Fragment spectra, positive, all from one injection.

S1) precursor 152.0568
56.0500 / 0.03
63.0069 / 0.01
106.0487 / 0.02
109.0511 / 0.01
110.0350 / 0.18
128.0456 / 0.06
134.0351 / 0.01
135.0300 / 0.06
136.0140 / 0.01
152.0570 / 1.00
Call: The ion is C5H6N5O+. Class: Imidazopyrimidines. It comes off at 0.4 min.
Annotated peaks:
152.0570 precursor
135.0300 C5H3N4O+
110.0350 C4H4N3O+
109.0511 C4H5N4+
56.0500 C3H6N+

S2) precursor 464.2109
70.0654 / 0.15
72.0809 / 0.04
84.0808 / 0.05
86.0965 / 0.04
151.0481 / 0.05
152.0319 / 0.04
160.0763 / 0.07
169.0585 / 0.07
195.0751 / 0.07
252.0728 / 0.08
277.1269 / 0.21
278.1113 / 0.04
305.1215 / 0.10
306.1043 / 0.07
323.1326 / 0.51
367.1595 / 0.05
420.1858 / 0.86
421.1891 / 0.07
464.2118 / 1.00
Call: Likely formula C19H31N5O7 ([M+Na]+, ion C19H31N5NaO7+). It comes off at 0.5 min.
Annotated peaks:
464.2118 precursor
420.1858 C17H27N5NaO6+
367.1595 C14H24N4NaO6+
323.1326 C12H20N4NaO5+
306.1043 C9H16N5O7+
305.1215 C12H18N4NaO4+
278.1113 C11H17N3NaO4+
252.0728 C9H10N5O4+
169.0585 C5H10N2NaO3+
160.0763 C10H10NO+
152.0319 C5H7NNaO3+
151.0481 C5H8N2NaO2+
86.0965 C5H12N+
84.0808 C5H10N+
72.0809 C4H10N+
70.0654 C4H8N+

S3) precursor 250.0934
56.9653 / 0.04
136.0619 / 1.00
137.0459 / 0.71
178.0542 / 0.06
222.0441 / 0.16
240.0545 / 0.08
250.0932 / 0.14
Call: The ion is C10H12N5O3+. Another ion of the same compound would help confirm this. It comes off at 0.5 min.
Annotated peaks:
250.0932 precursor
137.0459 C5H5N4O+
136.0619 C5H6N5+

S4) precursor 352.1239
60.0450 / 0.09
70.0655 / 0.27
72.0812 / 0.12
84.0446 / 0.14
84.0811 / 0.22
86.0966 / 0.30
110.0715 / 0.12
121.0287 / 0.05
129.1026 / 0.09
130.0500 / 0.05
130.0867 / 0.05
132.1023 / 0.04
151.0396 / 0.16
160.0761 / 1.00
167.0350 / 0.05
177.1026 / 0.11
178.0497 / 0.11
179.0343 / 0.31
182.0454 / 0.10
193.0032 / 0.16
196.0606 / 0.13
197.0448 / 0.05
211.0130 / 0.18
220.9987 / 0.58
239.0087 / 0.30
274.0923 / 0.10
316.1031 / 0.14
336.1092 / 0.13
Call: Likely formula C13H21NO10 ([M+H]+, ion C13H22NO10+). It comes off at 0.4 min.
Chance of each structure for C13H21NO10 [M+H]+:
N-Acetyl-9-O-acetylneuraminic acid, CC(=O)NC1C(O)CC(O)(C(=O)O)OC1C(O)C(O)COC(C)=O 30%
7-O-Acetyl-N-acetylneuraminic acid, CC(=O)NC1C(O)CC(O)(C(=O)O)OC1C(OC(C)=O)C(O)CO 11%
CC(=O)NC1C(OC(C)=O)CC(O)(C(=O)O)OC1C(O)C(O)CO 6%
CC(=O)NC1C(O)CC(O)(C(=O)OC(C)=O)OC1C(O)C(O)CO 3%
not listed 50%
Annotated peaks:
316.1031 C13H18NO8+
274.0923 C11H16NO7+
182.0454 C8H8NO4+
179.0343 C9H7O4+
178.0497 C9H8NO3+
167.0350 C8H7O4+
160.0761 C10H10NO+
151.0396 C8H7O3+
132.1023 C6H14NO2+
130.0867 C6H12NO2+
130.0500 C5H8NO3+
121.0287 C7H5O2+
86.0966 C5H12N+
84.0811 C5H10N+
84.0446 C4H6NO+
72.0812 C4H10N+
70.0655 C4H8N+
60.0450 C2H6NO+

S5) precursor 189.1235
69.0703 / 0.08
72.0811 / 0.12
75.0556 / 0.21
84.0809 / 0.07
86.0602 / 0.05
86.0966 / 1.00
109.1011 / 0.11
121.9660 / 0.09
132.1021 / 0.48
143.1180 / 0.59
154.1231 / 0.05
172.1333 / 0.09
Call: Likely formula C8H16N2O3 ([M+H]+, ion C8H17N2O3+). Class: Carboxylic acids and derivatives. It comes off at 0.5 min.
Chance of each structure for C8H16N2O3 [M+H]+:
Gly-Ile, CCC(C)C(NC(=O)CN)C(=O)O 15%
Gly-Leu, CC(C)CC(NC(=O)CN)C(=O)O 12%
not listed 73%
Annotated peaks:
143.1180 C7H15N2O+
132.1021 C6H14NO2+
86.0966 C5H12N+
86.0602 C4H8NO+
84.0809 C5H10N+
75.0556 C2H7N2O+
72.0811 C4H10N+
69.0703 C5H9+
